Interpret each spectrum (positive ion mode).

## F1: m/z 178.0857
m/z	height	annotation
77.040	44
79.056	17
91.055	86	C7H7+
103.055	35	C8H7+
105.070	69	C8H9+
115.055	21	C9H7+
117.058	85	C8H7N+•
130.065	90	C9H8N+
132.082	100	C9H10N+
178.089	18
Ion formula C10H12NO2+; adduct and structure open. Possibly formed in the source. Retention time: 121 s.

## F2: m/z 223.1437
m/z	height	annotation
109.076	6	C6H9N2+
135.092	12	C8H11N2+
149.106	60	C9H13N2+
150.115	36	C9H14N2+•
151.123	26	C9H15N2+
177.137	6
189.023	5
190.999	35
207.031	39
223.144	100	C12H19N2O2+ precursor
Ion formula C12H19N2O2+; adduct and structure open. Retention time: 138 s.

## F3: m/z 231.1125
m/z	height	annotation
148.039	26	C8H6NO2+
150.056	15	C8H8NO2+
176.070	15	C10H10NO2+
185.107	14	C12H13N2+
189.066	26	C10H9N2O2+
190.076	16
213.101	17	C13H13N2O+
214.086	16	C13H12NO2+
216.089	17	C12H12N2O2+•
231.112	100	C13H15N2O2+ precursor
Ion C13H15N2O2+, likely [M+H]+ of C13H14N2O2; structure open. Retention time: 134 s.

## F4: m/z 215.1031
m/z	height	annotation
55.058	24
70.067	30
72.082	65
85.040	41	C3H5N2O+
99.091	54	C5H11N2+
113.034	21	C4H5N2O2+
116.071	23	C5H10NO2+
127.087	100	C6H11N2O+
155.081	26	C7H11N2O2+
197.091	62
Ion C9H15N2O4+, likely [M+H]+ of C9H14N2O4; structure open. Retention time: 122 s.

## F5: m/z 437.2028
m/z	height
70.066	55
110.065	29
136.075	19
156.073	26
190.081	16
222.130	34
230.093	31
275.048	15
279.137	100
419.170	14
Unassigned. Retention time: 137 s.

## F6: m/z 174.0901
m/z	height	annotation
77.039	9	C6H5+
103.056	6
115.079	10
128.051	9
129.060	7
130.066	100	C9H8N+
131.073	3
158.059	25	C10H8NO+
159.069	21
174.089	28
Ion C11H12NO+, likely [M+H]+ of C11H11NO; structure open. Retention time: 133 s.

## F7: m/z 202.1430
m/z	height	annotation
56.053	6
70.066	32	C4H8N+
82.066	9	C5H8N+
84.044	29	C4H6NO+
86.098	7
100.075	17	C5H10NO+
126.092	11	C7H12NO+
154.085	10
156.092	12
156.138	100	C9H18NO+
Ion C10H20NO3+, likely [M+H]+ of C10H19NO3; structure open. Retention time: 133 s.
Candidates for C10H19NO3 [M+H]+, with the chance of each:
- CC(=O)C(C)NC(CC(C)C)C(=O)O (in silico), p=8%
- CCC(C)C(NC(C)C(C)=O)C(=O)O (in silico), p=7%
- not listed, p=85%

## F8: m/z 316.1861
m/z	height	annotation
70.066	100	C4H8N+
74.062	9
116.071	12	C5H10NO2+
171.111	28
173.128	12	C8H17N2O2+
199.107	15	C9H15N2O3+
201.122	8
203.101	8
219.135	21	C9H19N2O4+
316.181	13
Ion C14H26N3O5+, likely [M+H]+ of C14H25N3O5; structure open. Retention time: 132 s.
Candidates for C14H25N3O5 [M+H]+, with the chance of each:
- Pro-Thr-Val, CC(C)C(NC(=O)C(NC(=O)C1CCCN1)C(C)O)C(=O)O, p=16%
- not listed, p=84%

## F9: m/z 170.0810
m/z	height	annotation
55.055	11	C4H7+
68.049	14	C4H6N+
70.067	26
77.038	8	C6H5+
79.059	10
80.050	17	C5H6N+
81.059	10
87.048	19
96.081	42	C6H10N+
124.075	100	C7H10NO+
Ion formula C8H12NO3+; adduct and structure open. Retention time: 126 s.

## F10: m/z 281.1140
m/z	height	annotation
77.038	8	C6H5+
91.054	18	C7H7+
93.071	5	C7H9+
103.054	30	C8H7+
117.057	7
119.052	16
120.081	100	C8H10N+
130.063	8
132.079	12
136.076	48	C8H10NO+
Ion C13H17N2O5+, likely [M+H]+ of C13H16N2O5; structure open. Likely class: Carboxylic acids and derivatives. Retention time: 128 s.
Candidates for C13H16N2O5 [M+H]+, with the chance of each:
- H-phe-asp-oh, NC(Cc1ccccc1)C(=O)NC(CC(=O)O)C(=O)O, p=38%
- Asp-Phe, NC(CC(=O)O)C(=O)NC(Cc1ccccc1)C(=O)O, p=9%
- not listed, p=53%

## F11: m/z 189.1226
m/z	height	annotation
56.051	2
57.060	3
58.069	1
69.071	29
70.067	2
75.058	5
86.097	100	C5H12N+
132.101	14	C6H14NO2+
143.117	14	C7H15N2O+
160.072	2
Ion C8H17N2O3+, likely [M+H]+ of C8H16N2O3; structure open. Likely class: Carboxylic acids and derivatives. Retention time: 133 s.
Candidates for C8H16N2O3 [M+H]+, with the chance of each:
- Gly-Ile, CCC(C)C(NC(=O)CN)C(=O)O, p=15%
- Gly-Leu, CC(C)CC(NC(=O)CN)C(=O)O, p=12%
- not listed, p=73%

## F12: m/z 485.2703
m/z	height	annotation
84.046	44
86.098	31
116.072	47	C5H10NO2+
195.078	27	C12H9N3+•
226.119	95	C10H16N3O3+
227.102	100	C10H15N2O4+
242.148	72	C9H18N6O2+•
244.124	31
370.209	55	C16H28N5O5+
485.274	42	C21H37N6O7+ precursor
Ion C21H37N6O7+, likely [M+H]+ of C21H36N6O7; structure open. Retention time: 134 s.

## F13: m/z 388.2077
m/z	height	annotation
75.058	6
86.097	44	C5H12N+
132.102	37	C6H14NO2+
143.118	100	C7H15N2O+
154.086	15	C8H12NO2+
171.112	13	C8H15N2O2+
189.123	83	C8H17N2O3+
200.090	12
266.996	6
355.073	5
Ion C17H30N3O7+, likely [M+H]+ of C17H29N3O7; structure open. Retention time: 133 s.

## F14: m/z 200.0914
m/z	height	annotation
53.042	7
56.052	17
68.051	24
70.066	11	C4H8N+
84.046	60	C4H6NO+
108.081	20	C7H10N+
126.091	100	C7H12NO+
130.050	10
154.086	84	C8H12NO2+
200.091	13	C9H14NO4+ precursor
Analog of 2,6-Piperidinedicarboxylic acid (O=C(O)C1CCCC(C(=O)O)N1); mass difference +26.0157, +C2H2. So [M+H]+ of C9H13NO4. The formula is firmer than the structure. Retention time: 130 s.

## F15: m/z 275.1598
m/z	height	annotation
55.056	11
56.052	10
72.082	4
84.081	59	C5H10N+
130.086	100	C6H12NO2+
145.075	32	C9H9N2+
172.087	34
229.107	13	C11H17O5+
229.150	4
231.119	3
Ion C12H23N2O5+, likely [M+H]+ of C12H22N2O5; structure open. Retention time: 122 s.

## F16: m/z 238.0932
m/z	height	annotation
110.035	7	C4H4N3O+
119.035	10	C5H3N4+
135.030	30	C5H3N4O+
146.097	4
147.068	3
148.051	8	C7H6N3O+
151.047	3
175.061	55	C8H7N4O+
192.088	100	C8H10N5O+
238.093	4	C9H12N5O3+ precursor
Ion C9H12N5O3+, likely [M+H]+ of C9H11N5O3; structure open. Retention time: 120 s.
Candidates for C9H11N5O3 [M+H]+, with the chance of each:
- 2-[(6-oxo-1,7-dihydropurin-2-yl)amino]butanoic acid, CCC(Nc1nc2nc[nH]c2c(=O)[nH]1)C(=O)O, p=45%
- Sepiapterin, CC(O)C(=O)C1=Nc2c([nH]c(N)nc2=O)NC1, p=10%
- CC1(O)Nc2nc3nc[nH]c3c(=O)n2C1(C)O, p=6%
- not listed, p=39%

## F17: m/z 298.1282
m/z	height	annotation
91.054	22	C7H7+
103.053	18	C8H7+
120.081	38	C8H10N+
131.054	32
132.084	29
156.080	23	C11H10N+
216.107	44
234.113	100	C13H16NO3+
262.106	47	C14H16NO4+
280.117	44	C14H18NO5+
Ion C14H20NO6+, likely [M+H]+ of C14H19NO6; structure open. Retention time: 120 s.
Candidates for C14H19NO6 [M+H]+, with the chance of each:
- O=C(O)C(Cc1ccccc1)NCC1(O)OCC(O)C1O, p=24%
- O=C(O)C(Cc1ccccc1)NCC(=O)C(O)C(O)CO, p=19%
- not listed, p=57%

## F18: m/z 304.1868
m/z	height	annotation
74.062	45
86.061	16
86.097	90	C5H12N+
142.123	34	C8H16NO+
152.106	24	C9H14NO+
169.133	17	C9H17N2O+
187.145	100	C9H19N2O2+
191.103	66	C7H15N2O4+
201.123	19	C9H17N2O3+
215.140	31	C10H19N2O3+
Ion C13H26N3O5+, likely [M+H]+ of C13H25N3O5; structure open. Likely class: Polypeptides. Retention time: 127 s.
Candidates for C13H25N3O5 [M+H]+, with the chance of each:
- Ile-Thr-Ala, CCC(C)C(N)C(=O)NC(C(=O)NC(C)C(=O)O)C(C)O, p=45%
- Leu-Thr-Ala, CC(C)CC(N)C(=O)NC(C(=O)NC(C)C(=O)O)C(C)O, p=6%
- not listed, p=49%

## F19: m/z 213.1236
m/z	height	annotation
80.050	31	C5H6N+
121.075	20	C7H9N2+
122.084	48	C7H10N2+•
123.092	97	C7H11N2+
135.092	100	C8H11N2+
147.091	75	C9H11N2+
149.107	79	C9H13N2+
177.102	74	C10H13N2O+
195.113	29	C10H15N2O2+
213.123	49	C10H17N2O3+ precursor
Ion C10H17N2O3+, likely [M+H]+ of C10H16N2O3; structure open. Likely class: Diazines. Retention time: 127 s.
Candidates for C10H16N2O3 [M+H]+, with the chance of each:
- 4-(5,6-dimethylpyrazin-2-yl)butane-1,2,3-triol, Cc1ncc(CC(O)C(O)CO)nc1C, p=13%
- Cc1cnc(C)c(CC(O)C(O)CO)n1 (in silico), p=6%
- Cc1cnc(CC(O)C(O)CO)c(C)n1 (in silico), p=3%
- not listed, p=78%

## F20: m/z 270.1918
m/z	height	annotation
70.068	5
98.061	22	C5H8NO+
138.129	13	C9H16N+
166.122	16	C10H16NO+
182.168	6
183.149	57	C10H19N2O+
211.144	100	C11H19N2O2+
252.120	7
253.166	9	C12H21N4O2+
270.192	49	C12H24N5O2+ precursor
Ion C12H24N5O2+, likely [M+H]+ of C12H23N5O2; structure open. Retention time: 136 s.
Candidates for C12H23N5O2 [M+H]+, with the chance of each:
- cyclo(L-Leu-Arg), CC(C)CC1NC(=O)C(CCCNC(=N)N)NC1=O, p=44%
- CCC(C)C1NC(=O)C(CCCNC(=N)N)NC1=O (in silico), p=7%
- not listed, p=49%

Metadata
Source given for the study: vinegar
Instrument: Agilent 5977B,  TripleTOF5600
Sample metadata: material: commercial vinegar
Project: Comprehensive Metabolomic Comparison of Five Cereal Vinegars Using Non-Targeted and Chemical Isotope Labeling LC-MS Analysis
